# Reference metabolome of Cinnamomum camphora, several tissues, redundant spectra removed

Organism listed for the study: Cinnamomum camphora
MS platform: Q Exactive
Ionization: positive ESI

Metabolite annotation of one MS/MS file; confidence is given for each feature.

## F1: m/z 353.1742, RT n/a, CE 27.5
    107.049 [6] = C7H7O+
    151.075 [100] = C9H11O2+
    165.091 [10] = C10H13O2+ (loss of C12H12O2)
    175.076 [6] = C11H11O2+ (loss of C11H14O2)
    255.101 [13] = C16H15O3+ (loss of C6H10O)
    267.101 [5] = C17H15O3+ (loss of C5H10O)
    275.107 [7] = C19H15O2+ (loss of C3H10O2)
    276.113 [6]
    293.116 [9]
    298.120 [28] = C18H18O4+•
    307.132 [17] = C20H19O3+ (loss of C2H6O)
    309.112 [7] = C19H17O4+ (loss of C3H8)
    311.127 [20] = C19H19O4+ (loss of C3H6)
    321.148 [8] = C21H21O3+ (loss of CH4O)
    322.156 [20] = C21H22O3+•
    323.127 [5] = C20H19O4+ (loss of C2H6)
    324.136 [5]
    353.174 [85] = precursor
Annotation: Ion formula C22H25O4+; adduct and structure open.

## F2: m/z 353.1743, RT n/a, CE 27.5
    136.051 [5] = C8H8O2+•
    151.075 [46] = C9H11O2+
    165.091 [7] = C10H13O2+ (loss of C12H12O2)
    263.107 [5] = C18H15O2+ (loss of C4H10O2)
    264.114 [5]
    275.107 [8] = C19H15O2+ (loss of C3H10O2)
    276.114 [10] = C19H16O2+•
    291.101 [6] = C19H15O3+ (loss of C3H10O)
    291.138 [7] = C20H19O2+ (loss of C2H6O2)
    292.109 [7] = C19H16O3+•
    298.120 [6] = C18H18O4+•
    306.125 [10] = C20H18O3+•
    307.132 [35] = C20H19O3+ (loss of C2H6O)
    321.148 [15] = C21H21O3+ (loss of CH4O)
    322.156 [37] = C21H22O3+•
    323.127 [17] = C20H19O4+ (loss of C2H6)
    338.151 [16] = C21H22O4+•
    353.174 [100] = precursor
Annotation: Ion formula C22H25O4+; adduct and structure open.

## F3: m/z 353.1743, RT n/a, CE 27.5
    107.049 [7] = C7H7O+
    151.075 [100] = C9H11O2+
    165.091 [10] = C10H13O2+ (loss of C12H12O2)
    255.101 [11] = C16H15O3+ (loss of C6H10O)
    275.106 [7] = C19H15O2+ (loss of C3H10O2)
    276.114 [5]
    283.096 [5] = C17H15O4+ (loss of C5H10)
    293.117 [9] = C19H17O3+ (loss of C3H8O)
    298.120 [27] = C18H18O4+•
    307.132 [18] = C20H19O3+ (loss of C2H6O)
    309.112 [7] = C19H17O4+ (loss of C3H8)
    311.127 [21] = C19H19O4+ (loss of C3H6)
    321.148 [9] = C21H21O3+ (loss of CH4O)
    322.156 [20] = C21H22O3+•
    323.127 [6] = C20H19O4+ (loss of C2H6)
    324.135 [7]
    338.151 [6]
    353.174 [83] = precursor
Annotation: Ion formula C22H25O4+; adduct and structure open.

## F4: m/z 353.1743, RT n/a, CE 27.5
    107.050 [10] = C7H7O+
    135.044 [7] = C8H7O2+
    146.072 [8]
    151.075 [100] = C9H11O2+
    165.091 [42] = C10H13O2+ (loss of C12H12O2)
    177.091 [23] = C11H13O2+ (loss of C11H12O2)
    189.091 [9] = C12H13O2+ (loss of C10H12O2)
    255.102 [10] = C16H15O3+ (loss of C6H10O)
    275.106 [7] = C19H15O2+ (loss of C3H10O2)
    293.116 [10]
    298.120 [25] = C18H18O4+•
    307.132 [21] = C20H19O3+ (loss of C2H6O)
    309.112 [7] = C19H17O4+ (loss of C3H8)
    311.128 [17] = C19H19O4+ (loss of C3H6)
    321.148 [8]
    322.156 [26] = C21H22O3+•
    324.135 [6]
    353.174 [90] = precursor
Annotation: Ion formula C22H25O4+; adduct and structure open.

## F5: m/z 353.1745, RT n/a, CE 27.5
    81.071 [5] = C6H9+
    105.070 [4] = C8H9+
    107.049 [6] = C7H7O+
    136.052 [5]
    151.075 [69] = C9H11O2+
    165.091 [12] = C10H13O2+ (loss of C12H12O2)
    191.070 [10] = C11H11O3+ (loss of C11H14O)
    201.091 [6] = C13H13O2+ (loss of C9H12O2)
    264.114 [5]
    275.106 [5] = C19H15O2+ (loss of C3H10O2)
    276.114 [7]
    292.109 [4]
    307.132 [22] = C20H19O3+ (loss of C2H6O)
    321.148 [5] = C21H21O3+ (loss of CH4O)
    322.156 [21] = C21H22O3+•
    323.128 [10] = C20H19O4+ (loss of C2H6)
    338.151 [12] = C21H22O4+•
    353.174 [100] = precursor
Annotation: Ion formula C22H25O4+; adduct and structure open.
